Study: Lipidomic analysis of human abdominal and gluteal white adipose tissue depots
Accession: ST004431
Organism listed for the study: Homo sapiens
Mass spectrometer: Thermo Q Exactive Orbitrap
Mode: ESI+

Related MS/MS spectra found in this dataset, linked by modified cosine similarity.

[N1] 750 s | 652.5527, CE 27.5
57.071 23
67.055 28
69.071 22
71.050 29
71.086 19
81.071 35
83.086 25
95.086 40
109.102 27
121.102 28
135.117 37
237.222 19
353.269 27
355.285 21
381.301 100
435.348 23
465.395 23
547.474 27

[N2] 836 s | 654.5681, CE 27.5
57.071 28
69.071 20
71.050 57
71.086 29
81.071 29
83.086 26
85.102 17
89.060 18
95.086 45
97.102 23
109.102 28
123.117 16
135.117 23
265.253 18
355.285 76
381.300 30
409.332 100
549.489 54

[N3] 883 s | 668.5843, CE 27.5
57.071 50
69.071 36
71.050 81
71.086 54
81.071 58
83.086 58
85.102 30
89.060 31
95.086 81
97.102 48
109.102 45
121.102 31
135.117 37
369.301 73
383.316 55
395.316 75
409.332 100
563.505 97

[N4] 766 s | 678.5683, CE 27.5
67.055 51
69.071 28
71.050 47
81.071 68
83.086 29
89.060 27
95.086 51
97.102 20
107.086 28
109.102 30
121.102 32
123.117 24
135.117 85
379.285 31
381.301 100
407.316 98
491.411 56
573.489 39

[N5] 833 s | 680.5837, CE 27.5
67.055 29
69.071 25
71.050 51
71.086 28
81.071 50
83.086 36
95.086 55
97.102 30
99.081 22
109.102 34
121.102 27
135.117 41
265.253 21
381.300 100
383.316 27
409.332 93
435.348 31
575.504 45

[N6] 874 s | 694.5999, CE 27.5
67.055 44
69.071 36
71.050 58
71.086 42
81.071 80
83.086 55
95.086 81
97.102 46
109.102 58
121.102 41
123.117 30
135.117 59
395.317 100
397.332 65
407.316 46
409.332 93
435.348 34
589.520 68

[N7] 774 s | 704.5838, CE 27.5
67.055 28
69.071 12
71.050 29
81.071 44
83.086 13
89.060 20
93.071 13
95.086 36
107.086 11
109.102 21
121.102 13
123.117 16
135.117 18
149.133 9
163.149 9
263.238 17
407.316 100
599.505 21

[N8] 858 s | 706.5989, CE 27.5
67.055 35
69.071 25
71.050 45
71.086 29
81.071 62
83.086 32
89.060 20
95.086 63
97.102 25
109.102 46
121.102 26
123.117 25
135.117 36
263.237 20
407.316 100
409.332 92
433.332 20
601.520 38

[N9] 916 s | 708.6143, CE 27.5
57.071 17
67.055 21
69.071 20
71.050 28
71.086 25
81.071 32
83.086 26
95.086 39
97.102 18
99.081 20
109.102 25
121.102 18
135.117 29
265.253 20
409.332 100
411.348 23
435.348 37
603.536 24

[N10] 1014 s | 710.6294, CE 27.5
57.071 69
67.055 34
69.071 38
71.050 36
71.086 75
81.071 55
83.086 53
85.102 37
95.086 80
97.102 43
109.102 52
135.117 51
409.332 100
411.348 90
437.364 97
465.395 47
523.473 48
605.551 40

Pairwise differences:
N9 vs N5: delta m/z 28.031, +C2H4
N9 vs N8: delta m/z 2.015, +H2
N10 vs N9: delta m/z 2.015, +H2
N9 vs N1: delta m/z 56.062, +C4H8
N9 vs N6: delta m/z 14.014, +CH2
N8 vs N4: delta m/z 28.031, +C2H4
N8 vs N7: delta m/z 2.015, +H2
N10 vs N2: delta m/z 56.061, +C4H8
N10 vs N3: delta m/z 42.045, +C3H6

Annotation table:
N9: triacylglycerol; TG 40:2; C43H78O6; [M+NH4]+.
N5: Lipid: TG 38:2 (C41H74O6, [M+NH4]+).
N8: C43H80NO6+; most likely C43H76O6 as [M+NH4]+. No structure assigned.
N10: triacylglycerol; TG 40:1; C43H80O6; [M+NH4]+.
N1: Level 3: TG 36:2 | C39H70O6 | [M+NH4]+.
N6: [M+NH4]+ of TG 39:2, C42H76O6 (rule-based lipid annotation).
N4: [M+NH4]+ of TG 38:3, C41H72O6 (rule-based lipid annotation).
N7: triacylglycerol; TG 40:4; C43H74O6; [M+NH4]+.
N2: Lipid: TG 36:1 (C39H72O6, [M+NH4]+).
N3: [M+NH4]+ of TG 37:1, C40H74O6 (rule-based lipid annotation). Only the total of carbons and double bonds is known.
